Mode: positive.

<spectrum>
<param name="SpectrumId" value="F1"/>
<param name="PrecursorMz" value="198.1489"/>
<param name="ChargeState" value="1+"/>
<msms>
<pt mz="67.0546" abundance="2"/>
<pt mz="69.0339" abundance="1"/>
<pt mz="71.0495" abundance="2"/>
<pt mz="86.0602" abundance="69" ann="C4H8NO+"/>
<pt mz="95.0856" abundance="9" ann="C7H11+"/>
<pt mz="98.0602" abundance="13" ann="C5H8NO+"/>
<pt mz="100.0757" abundance="3" ann="C5H10NO+"/>
<pt mz="180.1395" abundance="2"/>
<pt mz="198.1490" abundance="100" ann="C11H20NO2+ (precursor)"/>
</msms>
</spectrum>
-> The ion is C11H20NO2+. Class: Pyrrolidines. (p = 1.00). It comes off at 3.5 min.

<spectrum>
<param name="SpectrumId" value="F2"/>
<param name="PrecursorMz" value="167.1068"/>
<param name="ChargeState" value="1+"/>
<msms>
<pt mz="71.0496" abundance="44" ann="C4H7O+"/>
<pt mz="79.0545" abundance="38" ann="C6H7+"/>
<pt mz="81.0701" abundance="43" ann="C6H9+"/>
<pt mz="84.9599" abundance="73"/>
<pt mz="85.0649" abundance="45" ann="C5H9O+"/>
<pt mz="93.0701" abundance="46" ann="C7H9+"/>
<pt mz="95.0856" abundance="53" ann="C7H11+"/>
<pt mz="107.0856" abundance="100" ann="C8H11+"/>
<pt mz="109.0649" abundance="70" ann="C7H9O+"/>
<pt mz="121.1015" abundance="61" ann="C9H13+"/>
<pt mz="123.0443" abundance="37" ann="C7H7O2+"/>
<pt mz="125.0963" abundance="37" ann="C8H13O+"/>
<pt mz="149.0968" abundance="33" ann="C10H13O+"/>
<pt mz="167.1064" abundance="59" ann="C10H15O2+ (precursor)"/>
</msms>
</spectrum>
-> The ion is C10H15O2+. (p = 1.00). It comes off at 3.9 min.

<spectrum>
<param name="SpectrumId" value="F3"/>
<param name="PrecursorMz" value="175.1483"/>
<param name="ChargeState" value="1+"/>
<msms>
<pt mz="55.0547" abundance="4" ann="C4H7+"/>
<pt mz="69.0703" abundance="8" ann="C5H9+"/>
<pt mz="81.0701" abundance="9" ann="C6H9+"/>
<pt mz="83.0857" abundance="8" ann="C6H11+"/>
<pt mz="91.0544" abundance="4" ann="C7H7+"/>
<pt mz="93.0701" abundance="4" ann="C7H9+"/>
<pt mz="95.0856" abundance="6" ann="C7H11+"/>
<pt mz="105.0700" abundance="17" ann="C8H9+"/>
<pt mz="107.0854" abundance="7" ann="C8H11+"/>
<pt mz="111.0805" abundance="3"/>
<pt mz="119.0857" abundance="61" ann="C9H11+"/>
<pt mz="133.1013" abundance="64" ann="C10H13+"/>
<pt mz="147.1171" abundance="9" ann="C11H15+"/>
<pt mz="175.1484" abundance="100" ann="C13H19+ (precursor)"/>
</msms>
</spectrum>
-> The ion is C13H19+. (p = 1.00). It comes off at 3.4 min.

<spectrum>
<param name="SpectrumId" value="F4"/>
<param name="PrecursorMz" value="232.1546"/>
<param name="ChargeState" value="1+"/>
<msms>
<pt mz="95.0857" abundance="5" ann="C7H11+"/>
<pt mz="105.0700" abundance="9" ann="C8H9+"/>
<pt mz="123.0806" abundance="38" ann="C8H11O+"/>
<pt mz="133.0647" abundance="4"/>
<pt mz="151.0756" abundance="100" ann="C9H11O2+"/>
<pt mz="169.0860" abundance="6" ann="C9H13O3+"/>
<pt mz="187.0975" abundance="3"/>
<pt mz="197.1174" abundance="32" ann="C11H17O3+"/>
<pt mz="215.1279" abundance="9" ann="C11H19O4+"/>
</msms>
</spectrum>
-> The ion is C11H22NO4+. (p = 1.00). It comes off at 3.4 min.

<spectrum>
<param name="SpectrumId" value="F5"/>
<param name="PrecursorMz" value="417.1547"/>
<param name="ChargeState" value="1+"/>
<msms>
<pt mz="71.0497" abundance="9" ann="C4H7O+"/>
<pt mz="99.0444" abundance="16" ann="C5H7O2+"/>
<pt mz="109.1013" abundance="9" ann="C8H13+"/>
<pt mz="125.0956" abundance="12" ann="C8H13O+"/>
<pt mz="131.0495" abundance="17" ann="C9H7O+"/>
<pt mz="163.0761" abundance="13" ann="C10H11O2+"/>
<pt mz="167.0704" abundance="100" ann="C9H11O3+"/>
<pt mz="173.0602" abundance="15" ann="C11H9O2+"/>
<pt mz="181.0497" abundance="71" ann="C9H9O4+"/>
<pt mz="191.0697" abundance="49" ann="C11H11O3+"/>
<pt mz="227.1280" abundance="16" ann="C12H19O4+"/>
<pt mz="245.1392" abundance="18"/>
<pt mz="335.9860" abundance="10"/>
<pt mz="417.1538" abundance="18" ann="C22H25O8+ (precursor)"/>
</msms>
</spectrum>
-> The ion is C22H25O8+. (p = 0.97). It comes off at 4.2 min.

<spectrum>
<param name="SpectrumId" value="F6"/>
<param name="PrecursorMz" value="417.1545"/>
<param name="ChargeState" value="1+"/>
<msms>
<pt mz="83.0860" abundance="7" ann="C6H11+"/>
<pt mz="95.0162" abundance="7"/>
<pt mz="107.0494" abundance="6" ann="C7H7O+"/>
<pt mz="131.0491" abundance="15" ann="C9H7O+"/>
<pt mz="147.0473" abundance="6"/>
<pt mz="163.0759" abundance="16" ann="C10H11O2+"/>
<pt mz="167.0704" abundance="100" ann="C9H11O3+"/>
<pt mz="173.0598" abundance="17" ann="C11H9O2+"/>
<pt mz="181.0497" abundance="81" ann="C9H9O4+"/>
<pt mz="191.0704" abundance="85" ann="C11H11O3+"/>
<pt mz="233.0822" abundance="12"/>
<pt mz="235.0981" abundance="6"/>
<pt mz="387.1445" abundance="7" ann="C21H23O7+"/>
<pt mz="417.1531" abundance="22" ann="C22H25O8+ (precursor)"/>
</msms>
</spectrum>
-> The ion is C22H25O8+. (p = 0.97). It comes off at 3.5 min.

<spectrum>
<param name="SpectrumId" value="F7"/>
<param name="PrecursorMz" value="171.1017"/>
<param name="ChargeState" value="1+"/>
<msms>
<pt mz="55.0548" abundance="19" ann="C4H7+"/>
<pt mz="69.0703" abundance="100" ann="C5H9+"/>
<pt mz="79.0545" abundance="82" ann="C6H7+"/>
<pt mz="83.0857" abundance="16" ann="C6H11+"/>
<pt mz="93.0700" abundance="52" ann="C7H9+"/>
<pt mz="97.0649" abundance="67" ann="C6H9O+"/>
<pt mz="100.1122" abundance="20"/>
<pt mz="107.0856" abundance="58" ann="C8H11+"/>
<pt mz="111.0805" abundance="26" ann="C7H11O+"/>
<pt mz="115.0756" abundance="17" ann="C6H11O2+"/>
<pt mz="125.0599" abundance="19" ann="C7H9O2+"/>
<pt mz="125.0962" abundance="57" ann="C8H13O+"/>
<pt mz="135.0805" abundance="30" ann="C9H11O+"/>
<pt mz="143.0705" abundance="52" ann="C7H11O3+"/>
</msms>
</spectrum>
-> The ion is C9H15O3+. (p = 0.99). It comes off at 3.3 min.

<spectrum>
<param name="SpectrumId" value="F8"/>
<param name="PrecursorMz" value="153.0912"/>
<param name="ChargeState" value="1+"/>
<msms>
<pt mz="79.0545" abundance="60" ann="C6H7+"/>
<pt mz="81.0701" abundance="17" ann="C6H9+"/>
<pt mz="91.0544" abundance="19" ann="C7H7+"/>
<pt mz="93.0700" abundance="90" ann="C7H9+"/>
<pt mz="95.0493" abundance="36" ann="C6H7O+"/>
<pt mz="107.0856" abundance="60" ann="C8H11+"/>
<pt mz="109.0650" abundance="14" ann="C7H9O+"/>
<pt mz="111.0442" abundance="19" ann="C6H7O2+"/>
<pt mz="111.0806" abundance="100" ann="C7H11O+"/>
<pt mz="117.0701" abundance="11" ann="C9H9+"/>
<pt mz="125.0599" abundance="11" ann="C7H9O2+"/>
<pt mz="125.0962" abundance="51" ann="C8H13O+"/>
<pt mz="135.0806" abundance="49" ann="C9H11O+"/>
<pt mz="153.0912" abundance="73" ann="C9H13O2+ (precursor)"/>
</msms>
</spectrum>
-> The ion is C9H13O2+. (p = 1.00). It comes off at 3.3 min.

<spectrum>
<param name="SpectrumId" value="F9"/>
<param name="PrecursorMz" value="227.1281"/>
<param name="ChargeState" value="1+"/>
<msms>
<pt mz="71.0494" abundance="42" ann="C4H7O+"/>
<pt mz="83.0493" abundance="37" ann="C5H7O+"/>
<pt mz="93.0700" abundance="46" ann="C7H9+"/>
<pt mz="99.0442" abundance="45" ann="C5H7O2+"/>
<pt mz="107.0856" abundance="42" ann="C8H11+"/>
<pt mz="109.1013" abundance="96" ann="C8H13+"/>
<pt mz="121.1011" abundance="44" ann="C9H13+"/>
<pt mz="123.0806" abundance="79" ann="C8H11O+"/>
<pt mz="127.0756" abundance="100" ann="C7H11O2+"/>
<pt mz="151.1118" abundance="57" ann="C10H15O+"/>
<pt mz="163.1120" abundance="47" ann="C11H15O+"/>
<pt mz="191.1063" abundance="35" ann="C12H15O2+"/>
<pt mz="209.1535" abundance="46"/>
<pt mz="210.1853" abundance="55"/>
</msms>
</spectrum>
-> The ion is C12H19O4+. (p = 0.99). It comes off at 3.3 min.

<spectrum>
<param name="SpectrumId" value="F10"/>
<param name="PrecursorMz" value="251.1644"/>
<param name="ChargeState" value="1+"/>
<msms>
<pt mz="85.0651" abundance="46" ann="C5H9O+"/>
<pt mz="93.0700" abundance="64" ann="C7H9+"/>
<pt mz="95.0856" abundance="31" ann="C7H11+"/>
<pt mz="99.0443" abundance="39" ann="C5H7O2+"/>
<pt mz="107.0856" abundance="27" ann="C8H11+"/>
<pt mz="109.0650" abundance="29" ann="C7H9O+"/>
<pt mz="123.0805" abundance="66" ann="C8H11O+"/>
<pt mz="125.0962" abundance="100" ann="C8H13O+"/>
<pt mz="133.1013" abundance="69" ann="C10H13+"/>
<pt mz="151.1119" abundance="44" ann="C10H15O+"/>
<pt mz="169.1228" abundance="28" ann="C10H17O2+"/>
<pt mz="175.1119" abundance="39" ann="C12H15O+"/>
<pt mz="233.1535" abundance="34" ann="C15H21O2+"/>
<pt mz="251.1644" abundance="40" ann="C15H23O3+ (precursor)"/>
</msms>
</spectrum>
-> The ion is C15H23O3+. (p = 1.00). It comes off at 3.8 min.

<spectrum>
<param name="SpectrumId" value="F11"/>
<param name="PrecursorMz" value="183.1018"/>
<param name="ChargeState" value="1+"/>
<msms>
<pt mz="81.0701" abundance="15" ann="C6H9+"/>
<pt mz="93.0700" abundance="17" ann="C7H9+"/>
<pt mz="95.0493" abundance="100" ann="C6H7O+"/>
<pt mz="95.0857" abundance="25" ann="C7H11+"/>
<pt mz="97.0648" abundance="17" ann="C6H9O+"/>
<pt mz="99.0442" abundance="15" ann="C5H7O2+"/>
<pt mz="119.0858" abundance="15" ann="C9H11+"/>
<pt mz="123.0442" abundance="46" ann="C7H7O2+"/>
<pt mz="123.0805" abundance="38" ann="C8H11O+"/>
<pt mz="125.0597" abundance="29" ann="C7H9O2+"/>
<pt mz="137.0963" abundance="22" ann="C9H13O+"/>
<pt mz="155.0705" abundance="18" ann="C8H11O3+"/>
<pt mz="165.0912" abundance="29" ann="C10H13O2+"/>
<pt mz="183.1015" abundance="13" ann="C10H15O3+ (precursor)"/>
</msms>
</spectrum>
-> The ion is C10H15O3+. (p = 1.00). It comes off at 3.9 min.

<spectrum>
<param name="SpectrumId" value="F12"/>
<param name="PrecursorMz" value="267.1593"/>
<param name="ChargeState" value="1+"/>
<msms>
<pt mz="99.0442" abundance="80" ann="C5H7O2+"/>
<pt mz="101.0597" abundance="65" ann="C5H9O2+"/>
<pt mz="107.0857" abundance="51" ann="C8H11+"/>
<pt mz="109.0651" abundance="56" ann="C7H9O+"/>
<pt mz="119.0856" abundance="61" ann="C9H11+"/>
<pt mz="121.1015" abundance="58" ann="C9H13+"/>
<pt mz="123.0804" abundance="58" ann="C8H11O+"/>
<pt mz="127.1117" abundance="53" ann="C8H15O+"/>
<pt mz="165.0912" abundance="56" ann="C10H13O2+"/>
<pt mz="183.1017" abundance="100" ann="C10H15O3+"/>
<pt mz="189.1273" abundance="59" ann="C13H17O+"/>
<pt mz="191.1074" abundance="57" ann="C12H15O2+"/>
<pt mz="209.1177" abundance="61" ann="C12H17O3+"/>
<pt mz="249.1490" abundance="76" ann="C15H21O3+"/>
</msms>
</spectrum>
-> The ion is C15H23O4+. (p = 0.99). It comes off at 3.4 min.

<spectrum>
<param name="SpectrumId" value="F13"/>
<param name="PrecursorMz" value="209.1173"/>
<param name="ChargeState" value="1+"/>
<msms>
<pt mz="67.0546" abundance="26" ann="C5H7+"/>
<pt mz="79.0545" abundance="48" ann="C6H7+"/>
<pt mz="81.0701" abundance="39" ann="C6H9+"/>
<pt mz="83.0857" abundance="21"/>
<pt mz="93.0700" abundance="77" ann="C7H9+"/>
<pt mz="95.0856" abundance="84" ann="C7H11+"/>
<pt mz="107.0492" abundance="21" ann="C7H7O+"/>
<pt mz="107.0856" abundance="64" ann="C8H11+"/>
<pt mz="119.0856" abundance="21" ann="C9H11+"/>
<pt mz="121.0648" abundance="23" ann="C8H9O+"/>
<pt mz="121.1012" abundance="27" ann="C9H13+"/>
<pt mz="135.1169" abundance="100" ann="C10H15+"/>
<pt mz="145.1013" abundance="70" ann="C11H13+"/>
<pt mz="163.1119" abundance="82" ann="C11H15O+"/>
</msms>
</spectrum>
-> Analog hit: Dihydroactinidiolide | CC1(C)CCCC2(C)OC(=O)C=C12 | [M+H]+ | delta +27.9949 | +CO. That gives C12H16O3 ([M+H]+). The link is tentative. It comes off at 3.5 min.

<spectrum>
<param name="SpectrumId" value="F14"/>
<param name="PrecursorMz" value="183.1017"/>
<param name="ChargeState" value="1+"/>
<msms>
<pt mz="81.0701" abundance="39" ann="C6H9+"/>
<pt mz="93.0700" abundance="43" ann="C7H9+"/>
<pt mz="95.0492" abundance="100" ann="C6H7O+"/>
<pt mz="95.0856" abundance="45" ann="C7H11+"/>
<pt mz="97.0648" abundance="30" ann="C6H9O+"/>
<pt mz="109.0649" abundance="59" ann="C7H9O+"/>
<pt mz="119.0493" abundance="53" ann="C8H7O+"/>
<pt mz="123.0442" abundance="95" ann="C7H7O2+"/>
<pt mz="123.0805" abundance="77" ann="C8H11O+"/>
<pt mz="125.0599" abundance="58" ann="C7H9O2+"/>
<pt mz="137.0599" abundance="37" ann="C8H9O2+"/>
<pt mz="137.0962" abundance="35" ann="C9H13O+"/>
<pt mz="155.0703" abundance="31" ann="C8H11O3+"/>
<pt mz="165.0912" abundance="57" ann="C10H13O2+"/>
</msms>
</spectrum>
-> The ion is C10H15O3+. (p = 1.00). It comes off at 3.5 min.

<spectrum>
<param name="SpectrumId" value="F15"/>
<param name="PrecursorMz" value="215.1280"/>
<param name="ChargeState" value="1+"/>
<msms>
<pt mz="79.0544" abundance="7" ann="C6H7+"/>
<pt mz="81.0701" abundance="10" ann="C6H9+"/>
<pt mz="95.0856" abundance="19" ann="C7H11+"/>
<pt mz="105.0700" abundance="22" ann="C8H9+"/>
<pt mz="107.0855" abundance="3"/>
<pt mz="109.1013" abundance="4"/>
<pt mz="123.0805" abundance="94" ann="C8H11O+"/>
<pt mz="133.0649" abundance="8" ann="C9H9O+"/>
<pt mz="133.1012" abundance="6" ann="C10H13+"/>
<pt mz="141.0912" abundance="6" ann="C8H13O2+"/>
<pt mz="151.0755" abundance="100" ann="C9H11O2+"/>
<pt mz="151.1106" abundance="3"/>
<pt mz="169.0861" abundance="4" ann="C9H13O3+"/>
<pt mz="197.1173" abundance="7" ann="C11H17O3+"/>
</msms>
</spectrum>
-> The ion is C11H19O4+. Class: Fatty Acyls. May be an in-source fragment. (p = 1.00). It comes off at 3.6 min.

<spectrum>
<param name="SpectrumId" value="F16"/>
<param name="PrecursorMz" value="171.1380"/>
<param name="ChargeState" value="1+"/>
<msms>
<pt mz="55.0548" abundance="62" ann="C4H7+"/>
<pt mz="67.0547" abundance="13" ann="C5H7+"/>
<pt mz="69.0339" abundance="10" ann="C4H5O+"/>
<pt mz="69.0703" abundance="16" ann="C5H9+"/>
<pt mz="79.0545" abundance="13" ann="C6H7+"/>
<pt mz="81.0703" abundance="18" ann="C6H9+"/>
<pt mz="83.0858" abundance="45" ann="C6H11+"/>
<pt mz="93.0700" abundance="12" ann="C7H9+"/>
<pt mz="97.1013" abundance="100" ann="C7H13+"/>
<pt mz="100.1121" abundance="73"/>
<pt mz="107.0856" abundance="28" ann="C8H11+"/>
<pt mz="111.0806" abundance="20" ann="C7H11O+"/>
<pt mz="125.0962" abundance="63" ann="C8H13O+"/>
<pt mz="142.1466" abundance="15"/>
</msms>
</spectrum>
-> The ion is C10H19O2+. (p = 1.00). It comes off at 3.7 min.

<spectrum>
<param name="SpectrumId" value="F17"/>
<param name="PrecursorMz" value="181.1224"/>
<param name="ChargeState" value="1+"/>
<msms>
<pt mz="57.0341" abundance="100" ann="C3H5O+"/>
<pt mz="83.0494" abundance="19" ann="C5H7O+"/>
<pt mz="93.0700" abundance="32" ann="C7H9+"/>
<pt mz="95.0493" abundance="37" ann="C6H7O+"/>
<pt mz="99.0443" abundance="20" ann="C5H7O2+"/>
<pt mz="107.0857" abundance="21" ann="C8H11+"/>
<pt mz="111.0806" abundance="27" ann="C7H11O+"/>
<pt mz="121.0650" abundance="18" ann="C8H9O+"/>
<pt mz="121.1013" abundance="25" ann="C9H13+"/>
<pt mz="123.0805" abundance="23" ann="C8H11O+"/>
<pt mz="135.0802" abundance="15" ann="C9H11O+"/>
<pt mz="135.1169" abundance="15" ann="C10H15+"/>
<pt mz="163.1122" abundance="19" ann="C11H15O+"/>
<pt mz="181.1216" abundance="18" ann="C11H17O2+ (precursor)"/>
</msms>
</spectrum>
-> The ion is C11H17O2+. May be an in-source fragment. (p = 0.99). It comes off at 3.2 min.

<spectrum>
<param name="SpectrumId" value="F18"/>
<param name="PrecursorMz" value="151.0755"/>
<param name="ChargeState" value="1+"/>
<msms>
<pt mz="67.0546" abundance="4" ann="C5H7+"/>
<pt mz="79.0546" abundance="5" ann="C6H7+"/>
<pt mz="81.0701" abundance="5" ann="C6H9+"/>
<pt mz="93.0700" abundance="9" ann="C7H9+"/>
<pt mz="95.0493" abundance="3"/>
<pt mz="95.0857" abundance="15" ann="C7H11+"/>
<pt mz="105.0701" abundance="20" ann="C8H9+"/>
<pt mz="107.0856" abundance="2"/>
<pt mz="123.0806" abundance="100" ann="C8H11O+"/>
<pt mz="133.0651" abundance="2"/>
<pt mz="133.1011" abundance="2"/>
<pt mz="151.0757" abundance="7" ann="C9H11O2+ (precursor)"/>
</msms>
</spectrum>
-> The ion is C9H11O2+. (p = 1.00). It comes off at 3.3 min.

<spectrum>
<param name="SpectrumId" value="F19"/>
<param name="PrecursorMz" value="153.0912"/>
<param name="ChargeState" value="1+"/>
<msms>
<pt mz="55.0548" abundance="5" ann="C4H7+"/>
<pt mz="79.0545" abundance="43" ann="C6H7+"/>
<pt mz="81.0702" abundance="13" ann="C6H9+"/>
<pt mz="91.0543" abundance="11" ann="C7H7+"/>
<pt mz="93.0700" abundance="100" ann="C7H9+"/>
<pt mz="95.0492" abundance="13" ann="C6H7O+"/>
<pt mz="107.0856" abundance="52" ann="C8H11+"/>
<pt mz="109.0649" abundance="9" ann="C7H9O+"/>
<pt mz="111.0442" abundance="14" ann="C6H7O2+"/>
<pt mz="111.0805" abundance="23" ann="C7H11O+"/>
<pt mz="125.0599" abundance="9" ann="C7H9O2+"/>
<pt mz="125.0962" abundance="31" ann="C8H13O+"/>
<pt mz="135.0806" abundance="35" ann="C9H11O+"/>
<pt mz="153.0912" abundance="16" ann="C9H13O2+ (precursor)"/>
</msms>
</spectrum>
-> The ion is C9H13O2+. (p = 1.00). It comes off at 4.0 min.

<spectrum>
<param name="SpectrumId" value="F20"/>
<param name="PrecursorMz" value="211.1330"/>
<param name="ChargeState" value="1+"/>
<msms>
<pt mz="55.0548" abundance="22" ann="C4H7+"/>
<pt mz="81.0701" abundance="18" ann="C6H9+"/>
<pt mz="85.0650" abundance="84" ann="C5H9O+"/>
<pt mz="99.0442" abundance="100" ann="C5H7O2+"/>
<pt mz="101.0598" abundance="37" ann="C5H9O2+"/>
<pt mz="105.0700" abundance="29" ann="C8H9+"/>
<pt mz="109.0647" abundance="19" ann="C7H9O+"/>
<pt mz="113.0599" abundance="57" ann="C6H9O2+"/>
<pt mz="119.0856" abundance="21" ann="C9H11+"/>
<pt mz="133.1014" abundance="69" ann="C10H13+"/>
<pt mz="147.1169" abundance="25" ann="C11H15+"/>
<pt mz="153.0911" abundance="29" ann="C9H13O2+"/>
<pt mz="175.1119" abundance="36" ann="C12H15O+"/>
<pt mz="193.1228" abundance="32" ann="C12H17O2+"/>
</msms>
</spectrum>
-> The ion is C12H19O3+. (p = 1.00). It comes off at 3.8 min.

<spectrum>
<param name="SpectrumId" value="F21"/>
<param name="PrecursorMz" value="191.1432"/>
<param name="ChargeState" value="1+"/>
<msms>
<pt mz="69.0703" abundance="69" ann="C5H9+"/>
<pt mz="103.0543" abundance="26" ann="C8H7+"/>
<pt mz="105.0701" abundance="35" ann="C8H9+"/>
<pt mz="107.0859" abundance="32" ann="C8H11+"/>
<pt mz="109.0653" abundance="27" ann="C7H9O+"/>
<pt mz="119.0861" abundance="27" ann="C9H11+"/>
<pt mz="131.0493" abundance="28"/>
<pt mz="131.0859" abundance="42" ann="C10H11+"/>
<pt mz="133.1014" abundance="100" ann="C10H13+"/>
<pt mz="135.0805" abundance="37" ann="C9H11O+"/>
<pt mz="145.1013" abundance="52" ann="C11H13+"/>
<pt mz="163.0753" abundance="36"/>
<pt mz="173.1327" abundance="54" ann="C13H17+"/>
<pt mz="191.1434" abundance="35" ann="C13H19O+ (precursor)"/>
</msms>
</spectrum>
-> The ion is C13H19O+. May be an in-source fragment. (p = 1.00). It comes off at 3.3 min.

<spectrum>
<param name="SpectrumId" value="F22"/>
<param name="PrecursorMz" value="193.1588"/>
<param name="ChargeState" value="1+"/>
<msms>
<pt mz="81.0701" abundance="7" ann="C6H9+"/>
<pt mz="93.0700" abundance="16" ann="C7H9+"/>
<pt mz="95.0857" abundance="7" ann="C7H11+"/>
<pt mz="105.0700" abundance="15" ann="C8H9+"/>
<pt mz="107.0856" abundance="26" ann="C8H11+"/>
<pt mz="119.0856" abundance="20" ann="C9H11+"/>
<pt mz="133.0649" abundance="11"/>
<pt mz="133.1013" abundance="36" ann="C10H13+"/>
<pt mz="135.1169" abundance="100" ann="C10H15+"/>
<pt mz="137.0962" abundance="6" ann="C9H13O+"/>
<pt mz="147.1170" abundance="7" ann="C11H15+"/>
<pt mz="161.0598" abundance="16"/>
<pt mz="175.1483" abundance="40" ann="C13H19+"/>
<pt mz="193.1588" abundance="20" ann="C13H21O+ (precursor)"/>
</msms>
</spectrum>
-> C13H21O+; most likely C13H20O as [M+H]+. No structure assigned. (p = 0.79). It comes off at 3.6 min.
Candidates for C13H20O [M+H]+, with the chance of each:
  Ionone, CC(=O)C=CC1C(C)=CCCC1(C)C, p=7%
  1-(3-methyl-6-prop-1-en-2-ylcyclohex-2-en-1-yl)propan-2-one, C=C(C)C1CCC(C)=CC1CC(C)=O, p=5%
  pseudoionone, CC(=O)C=CC=C(C)CCC=C(C)C, p=4%
  something else, p=84%

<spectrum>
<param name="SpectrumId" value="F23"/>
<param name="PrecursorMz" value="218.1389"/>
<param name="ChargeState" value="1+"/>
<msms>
<pt mz="57.0341" abundance="2"/>
<pt mz="81.0701" abundance="5" ann="C6H9+"/>
<pt mz="85.0286" abundance="7" ann="C4H5O2+"/>
<pt mz="95.0856" abundance="15" ann="C7H11+"/>
<pt mz="99.0443" abundance="3"/>
<pt mz="109.0652" abundance="3"/>
<pt mz="113.0962" abundance="68" ann="C7H13O+"/>
<pt mz="123.0805" abundance="19" ann="C8H11O+"/>
<pt mz="137.0600" abundance="18" ann="C8H9O2+"/>
<pt mz="141.0912" abundance="100" ann="C8H13O2+"/>
<pt mz="155.0708" abundance="3"/>
<pt mz="173.0815" abundance="3"/>
<pt mz="183.1025" abundance="4"/>
<pt mz="201.1121" abundance="25" ann="C10H17O4+"/>
</msms>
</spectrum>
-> The ion is C10H20NO4+. (p = 1.00). It comes off at 3.2 min.

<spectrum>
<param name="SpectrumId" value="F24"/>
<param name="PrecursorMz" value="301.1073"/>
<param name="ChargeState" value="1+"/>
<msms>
<pt mz="71.0859" abundance="11" ann="C5H11+"/>
<pt mz="81.0702" abundance="11" ann="C6H9+"/>
<pt mz="93.0703" abundance="14" ann="C7H9+"/>
<pt mz="95.0855" abundance="17" ann="C7H11+"/>
<pt mz="97.0650" abundance="12" ann="C6H9O+"/>
<pt mz="109.0648" abundance="12" ann="C7H9O+"/>
<pt mz="125.0962" abundance="12"/>
<pt mz="153.0699" abundance="12" ann="C12H9+"/>
<pt mz="181.0647" abundance="23" ann="C13H9O+"/>
<pt mz="213.0905" abundance="12" ann="C14H13O2+"/>
<pt mz="223.0754" abundance="12" ann="C15H11O2+"/>
<pt mz="227.1273" abundance="10"/>
<pt mz="241.0865" abundance="25" ann="C15H13O3+"/>
<pt mz="301.1072" abundance="100" ann="C17H17O5+ (precursor)"/>
</msms>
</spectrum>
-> The ion is C17H17O5+. (p = 0.99). It comes off at 4.0 min.
Candidates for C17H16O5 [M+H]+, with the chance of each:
  CC=CC#CC#CC(OC(C)=O)C(OC(C)=O)c1ccco1, p=5%
  4-[2-(4-hydroxy-3,5-dimethoxyphenyl)ethenyl]benzoic acid, COc1cc(C=Cc2ccc(C(=O)O)cc2)cc(OC)c1O, p=3%
  COc1cc(C=Cc2cc(C=O)c(O)c(OC)c2)ccc1O, p=3%
  something else, p=89%

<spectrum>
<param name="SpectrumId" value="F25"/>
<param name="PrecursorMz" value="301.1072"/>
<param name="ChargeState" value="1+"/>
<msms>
<pt mz="95.0492" abundance="14" ann="C6H7O+"/>
<pt mz="107.0493" abundance="16" ann="C7H7O+"/>
<pt mz="107.0856" abundance="14" ann="C8H11+"/>
<pt mz="123.0437" abundance="20" ann="C7H7O2+"/>
<pt mz="124.0520" abundance="49" ann="C7H8O2+•"/>
<pt mz="125.0963" abundance="14"/>
<pt mz="143.1070" abundance="13"/>
<pt mz="149.0602" abundance="15" ann="C9H9O2+"/>
<pt mz="181.0652" abundance="19" ann="C13H9O+"/>
<pt mz="213.0906" abundance="16" ann="C14H13O2+"/>
<pt mz="223.0756" abundance="11" ann="C15H11O2+"/>
<pt mz="241.0858" abundance="22" ann="C15H13O3+"/>
<pt mz="283.0970" abundance="14" ann="C17H15O4+"/>
<pt mz="301.1077" abundance="100" ann="C17H17O5+ (precursor)"/>
</msms>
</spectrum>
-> C17H17O5+; most likely C17H16O5 as [M+H]+. No structure assigned. Class: Stilbenes. (p = 0.76). It comes off at 3.5 min.

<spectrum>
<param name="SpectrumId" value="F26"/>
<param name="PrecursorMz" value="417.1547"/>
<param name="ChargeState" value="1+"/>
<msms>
<pt mz="107.0492" abundance="8" ann="C7H7O+"/>
<pt mz="119.0855" abundance="6" ann="C9H11+"/>
<pt mz="123.0804" abundance="5" ann="C8H11O+"/>
<pt mz="125.0962" abundance="6" ann="C8H13O+"/>
<pt mz="131.0494" abundance="6" ann="C9H7O+"/>
<pt mz="163.0753" abundance="9" ann="C10H11O2+"/>
<pt mz="167.0705" abundance="100" ann="C9H11O3+"/>
<pt mz="173.0598" abundance="19" ann="C11H9O2+"/>
<pt mz="181.0498" abundance="62" ann="C9H9O4+"/>
<pt mz="191.0706" abundance="42" ann="C11H11O3+"/>
<pt mz="205.0865" abundance="6" ann="C12H13O3+"/>
<pt mz="233.0811" abundance="12" ann="C13H13O4+"/>
<pt mz="387.1461" abundance="7"/>
<pt mz="417.1561" abundance="14" ann="C22H25O8+ (precursor)"/>
</msms>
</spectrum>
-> The ion is C22H25O8+. Class: Furanoid lignans. (p = 1.00). It comes off at 3.9 min.

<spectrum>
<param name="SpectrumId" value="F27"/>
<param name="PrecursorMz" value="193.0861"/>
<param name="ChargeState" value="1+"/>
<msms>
<pt mz="81.0702" abundance="7" ann="C6H9+"/>
<pt mz="93.0700" abundance="19" ann="C7H9+"/>
<pt mz="95.0857" abundance="6" ann="C7H11+"/>
<pt mz="105.0700" abundance="61" ann="C8H9+"/>
<pt mz="107.0858" abundance="15" ann="C8H11+"/>
<pt mz="115.0545" abundance="8" ann="C9H7+"/>
<pt mz="119.0857" abundance="9" ann="C9H11+"/>
<pt mz="133.0649" abundance="65" ann="C9H9O+"/>
<pt mz="133.1013" abundance="27"/>
<pt mz="135.1170" abundance="22"/>
<pt mz="147.1171" abundance="17"/>
<pt mz="161.0599" abundance="100" ann="C10H9O2+"/>
<pt mz="175.1488" abundance="8"/>
<pt mz="193.0867" abundance="18" ann="C11H13O3+ (precursor)"/>
</msms>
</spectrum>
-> The ion is C11H13O3+. (p = 1.00). It comes off at 4.0 min.

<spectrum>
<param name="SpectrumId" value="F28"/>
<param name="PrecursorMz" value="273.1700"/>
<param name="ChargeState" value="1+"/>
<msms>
<pt mz="81.0703" abundance="10" ann="C6H9+"/>
<pt mz="93.0699" abundance="15" ann="C7H9+"/>
<pt mz="111.1166" abundance="11" ann="C8H15+"/>
<pt mz="121.1013" abundance="52" ann="C9H13+"/>
<pt mz="135.1169" abundance="23" ann="C10H15+"/>
<pt mz="139.0754" abundance="11" ann="C8H11O2+"/>
<pt mz="139.1118" abundance="30" ann="C9H15O+"/>
<pt mz="145.1013" abundance="14" ann="C11H13+"/>
<pt mz="163.1120" abundance="36" ann="C11H15O+"/>
<pt mz="181.1227" abundance="11" ann="C11H17O2+"/>
<pt mz="185.1175" abundance="12" ann="C10H17O3+"/>
<pt mz="191.1064" abundance="14" ann="C12H15O2+"/>
<pt mz="227.1279" abundance="33" ann="C12H19O4+"/>
<pt mz="245.1386" abundance="100" ann="C12H21O5+"/>
</msms>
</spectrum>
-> C14H25O5+; most likely C14H24O5 as [M+H]+. No structure assigned. (p = 0.98). It comes off at 4.0 min.

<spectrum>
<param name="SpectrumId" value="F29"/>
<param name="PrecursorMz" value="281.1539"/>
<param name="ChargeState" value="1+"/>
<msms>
<pt mz="99.0443" abundance="2"/>
<pt mz="107.0493" abundance="100" ann="C7H7O+"/>
<pt mz="121.0648" abundance="7" ann="C8H9O+"/>
<pt mz="133.0649" abundance="60" ann="C9H9O+"/>
<pt mz="145.0652" abundance="5" ann="C10H9O+"/>
<pt mz="147.0806" abundance="33" ann="C10H11O+"/>
<pt mz="153.0914" abundance="2"/>
<pt mz="159.0804" abundance="2"/>
<pt mz="161.0963" abundance="15" ann="C11H13O+"/>
<pt mz="173.0959" abundance="2"/>
<pt mz="181.0502" abundance="4"/>
<pt mz="187.1119" abundance="35" ann="C13H15O+"/>
<pt mz="281.1534" abundance="8" ann="C19H21O2+ (precursor)"/>
</msms>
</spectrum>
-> The ion is C19H21O2+. (p = 0.98). It comes off at 3.3 min.

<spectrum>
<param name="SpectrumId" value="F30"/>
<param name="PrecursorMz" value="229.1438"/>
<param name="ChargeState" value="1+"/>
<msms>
<pt mz="57.0341" abundance="15" ann="C3H5O+"/>
<pt mz="59.0497" abundance="4" ann="C3H7O+"/>
<pt mz="67.0547" abundance="66" ann="C5H7+"/>
<pt mz="81.0702" abundance="8" ann="C6H9+"/>
<pt mz="83.0860" abundance="6" ann="C6H11+"/>
<pt mz="93.0700" abundance="5" ann="C7H9+"/>
<pt mz="95.0857" abundance="8" ann="C7H11+"/>
<pt mz="109.1013" abundance="100" ann="C8H13+"/>
<pt mz="111.0805" abundance="6" ann="C7H11O+"/>
<pt mz="119.0857" abundance="11" ann="C9H11+"/>
<pt mz="137.0961" abundance="8" ann="C9H13O+"/>
<pt mz="155.1068" abundance="18" ann="C9H15O2+"/>
<pt mz="173.1175" abundance="29" ann="C9H17O3+"/>
<pt mz="229.1438" abundance="44" ann="C12H21O4+ (precursor)"/>
</msms>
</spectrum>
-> C12H21O4+; most likely C12H20O4 as [M+H]+. No structure assigned. (p = 0.96). It comes off at 4.0 min.

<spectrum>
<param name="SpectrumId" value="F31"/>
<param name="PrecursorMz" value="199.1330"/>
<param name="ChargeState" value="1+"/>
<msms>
<pt mz="57.0341" abundance="6" ann="C3H5O+"/>
<pt mz="67.0547" abundance="3"/>
<pt mz="79.0545" abundance="30" ann="C6H7+"/>
<pt mz="85.0650" abundance="6" ann="C5H9O+"/>
<pt mz="91.0544" abundance="11" ann="C7H7+"/>
<pt mz="93.0700" abundance="100" ann="C7H9+"/>
<pt mz="95.0493" abundance="4"/>
<pt mz="107.0856" abundance="75" ann="C8H11+"/>
<pt mz="109.0650" abundance="4"/>
<pt mz="111.0805" abundance="9" ann="C7H11O+"/>
<pt mz="117.0699" abundance="7" ann="C9H9+"/>
<pt mz="125.0963" abundance="15" ann="C8H13O+"/>
<pt mz="135.0806" abundance="67" ann="C9H11O+"/>
<pt mz="153.0913" abundance="12" ann="C9H13O2+"/>
</msms>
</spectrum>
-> The ion is C11H19O3+. (p = 1.00). It comes off at 4.0 min.

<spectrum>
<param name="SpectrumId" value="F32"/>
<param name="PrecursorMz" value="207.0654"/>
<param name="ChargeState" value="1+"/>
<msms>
<pt mz="91.0544" abundance="11" ann="C7H7+"/>
<pt mz="119.0494" abundance="27" ann="C8H7O+"/>
<pt mz="121.0652" abundance="6" ann="C8H9O+"/>
<pt mz="123.0444" abundance="4" ann="C7H7O2+"/>
<pt mz="136.0521" abundance="9" ann="C8H8O2+•"/>
<pt mz="147.0443" abundance="31" ann="C9H7O2+"/>
<pt mz="149.0236" abundance="5" ann="C8H5O3+"/>
<pt mz="149.0599" abundance="5" ann="C9H9O2+"/>
<pt mz="151.0756" abundance="19" ann="C9H11O2+"/>
<pt mz="164.0470" abundance="32" ann="C9H8O3+•"/>
<pt mz="174.0314" abundance="6" ann="C10H6O3+•"/>
<pt mz="179.0705" abundance="38" ann="C10H11O3+"/>
<pt mz="192.0420" abundance="12" ann="C10H8O4+•"/>
<pt mz="207.0655" abundance="100" ann="C11H11O4+ (precursor)"/>
</msms>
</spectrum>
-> C11H11O4+; most likely C11H10O4 as [M+H]+. No structure assigned. (p = 0.95). It comes off at 4.0 min.

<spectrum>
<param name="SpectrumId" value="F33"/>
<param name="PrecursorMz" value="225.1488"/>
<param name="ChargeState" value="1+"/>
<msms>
<pt mz="81.0702" abundance="21" ann="C6H9+"/>
<pt mz="95.0493" abundance="23" ann="C6H7O+"/>
<pt mz="99.0441" abundance="53" ann="C5H7O2+"/>
<pt mz="107.0858" abundance="23" ann="C8H11+"/>
<pt mz="109.0649" abundance="52" ann="C7H9O+"/>
<pt mz="121.1012" abundance="29" ann="C9H13+"/>
<pt mz="123.0805" abundance="26" ann="C8H11O+"/>
<pt mz="139.1117" abundance="22" ann="C9H15O+"/>
<pt mz="147.1167" abundance="34" ann="C11H15+"/>
<pt mz="149.0963" abundance="32" ann="C10H13O+"/>
<pt mz="165.1277" abundance="100" ann="C11H17O+"/>
<pt mz="167.1069" abundance="39" ann="C10H15O2+"/>
<pt mz="207.1381" abundance="57" ann="C13H19O2+"/>
<pt mz="225.1493" abundance="23" ann="C13H21O3+ (precursor)"/>
</msms>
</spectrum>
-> The ion is C13H21O3+. (p = 1.00). It comes off at 3.9 min.

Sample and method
Source: Homo sapiens
Instrument: Q Exactive
Material: skin swab
Data set: Pharm vs Control Skin study
